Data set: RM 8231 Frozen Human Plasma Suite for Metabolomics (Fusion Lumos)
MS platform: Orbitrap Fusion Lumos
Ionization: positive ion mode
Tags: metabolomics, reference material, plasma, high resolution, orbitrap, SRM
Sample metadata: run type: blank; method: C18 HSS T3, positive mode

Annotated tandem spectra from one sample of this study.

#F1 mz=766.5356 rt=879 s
strong (>30%): 184.0725 [C5H15NO4P+] 81.0693 [C6H9+] 627.5324 [C41H71O4+] 95.0849 [C7H11+] 67.0537 [C5H7+]
medium (5-30%): 86.0958 69.0693 [C5H9+] 109.1004 [C8H13+] 93.0692 [C7H9+] 57.0695 [C4H9+]
Best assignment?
Best ion formula, uncertain: C43H77NO8P+.

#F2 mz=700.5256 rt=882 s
strong (>30%): 337.2726
medium (5-30%): 95.0848 [C7H11+] 81.0691 [C6H9+] 364.2600 [C25H34NO+] 67.0536 [C5H7+] 266.2834 [C18H36N+] 69.0693 [C5H9+] 109.1000 [C8H13+] 83.0849 [C6H11+] 55.0538 [C4H7+]
What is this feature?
Ion formula C39H75NO7P+; adduct and structure open. Likely class: Glycerophospholipids.

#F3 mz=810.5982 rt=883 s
strong (>30%): 184.0726 [C5H15NO4P+]
medium (5-30%): 185.0760 86.0958 [C5H12N+] 186.0772 124.9991 [C2H6O4P+]
weak (<5%): 60.0803 87.0992
Annotation?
phosphatidylcholine; PC 38:4; C46H84NO8P; [M+H]+.

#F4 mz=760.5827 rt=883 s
strong (>30%): 184.0726 [C5H15NO4P+]
medium (5-30%): 185.0759 86.0957 [C5H12N+] 186.0770 124.9990 [C2H6O4P+] 343.1948
weak (<5%): 60.0803 87.0991
What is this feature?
phosphatidylcholine; PC 34:1; C42H82NO8P; [M+H]+.

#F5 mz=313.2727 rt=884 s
strong (>30%): 57.0694 [C4H9+] 299.0604 71.0849 [C5H11+] 313.2726 [precursor]
medium (5-30%): 57.0331 [C3H5O+] 85.1004 [C6H13+] 95.0847 [C7H11+] 283.0293 81.0692 [C6H9+] 83.0848 [C6H11+]
Annotation?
Ion formula C19H37O3+; adduct and structure open. Likely class: Glycerolipids. Possibly formed in the source.

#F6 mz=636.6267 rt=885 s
strong (>30%): 264.2675 [C18H34N+] 184.0725
medium (5-30%): 268.2990 [C18H38N+] 618.6429 252.2679 282.2787
weak (<5%): 82.0648 [C5H8N+] 368.3898 97.1009 [C7H13+] 86.0961
Best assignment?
Lipid: Cer 18:1;O2/23:0 (C41H81NO3, [M+H]+).

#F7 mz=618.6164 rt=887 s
strong (>30%): 264.2675 [C18H34N+]
medium (5-30%): 282.2781 [C18H36NO+] 252.2677 [C17H34N+]
weak (<5%): 82.0646 81.0694 95.0849
Identity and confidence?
ceramide; Cer 18:1;O2/23:0; C41H81NO3; [M+H-H2O]+. Double-bond positions are not determined.

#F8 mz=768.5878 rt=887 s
strong (>30%): 184.0726 [C5H15NO4P+]
medium (5-30%): 185.0759 86.0958 [C5H12N+] 186.0771 124.9991 [C2H6O4P+]
weak (<5%): 60.0803 87.0991 104.1063
What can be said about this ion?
[M+H]+ of PC O-36:4, C44H82NO7P (rule-based lipid annotation).

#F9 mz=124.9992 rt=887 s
strong (>30%): 98.9835 [H4O4P+] 124.9991 [precursor]
medium (5-30%): 62.9352 61.9274 108.9404 55.0539 79.0536 95.0485 80.9454 97.0277
Annotation?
Ion formula C2H6O4P+; adduct and structure open. Possibly formed in the source.

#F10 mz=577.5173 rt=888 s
strong (>30%): 57.0694 [C4H9+] 95.0847 [C7H11+] 577.5165 [precursor] 81.0691 [C6H9+] 83.0848 [C6H11+] 71.0849 [C5H11+] 69.0692 [C5H9+] 109.1003 [C8H13+] 67.0536 [C5H7+] 97.1003 [C7H13+]
Which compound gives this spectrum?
Ion formula C37H69O4+; adduct and structure open. Likely class: Glycerolipids.

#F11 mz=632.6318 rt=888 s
strong (>30%): 264.2676 [C18H34N+]
medium (5-30%): 282.2784 252.2676 [C17H34N+]
weak (<5%): 82.0642 95.0845 81.0690 266.2836 632.6345 [precursor] 67.0535
Identity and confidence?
Level 3: Cer 18:1;O2/24:0 | C42H83NO3 | [M+H-H2O]+. Double-bond positions are not determined.

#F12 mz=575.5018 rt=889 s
strong (>30%): 81.0693 [C6H9+] 95.0848 [C7H11+] 57.0695 [C4H9+] 575.5020 [precursor] 67.0537 [C5H7+] 109.1004 [C8H13+] 83.0849 [C6H11+] 71.0850 [C5H11+] 69.0693 [C5H9+] 55.0538 [C4H7+]
Which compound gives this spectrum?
Ion C37H67O4+, likely [M+H-H2O]+ of C37H68O5; structure open. Likely class: Glycerolipids.
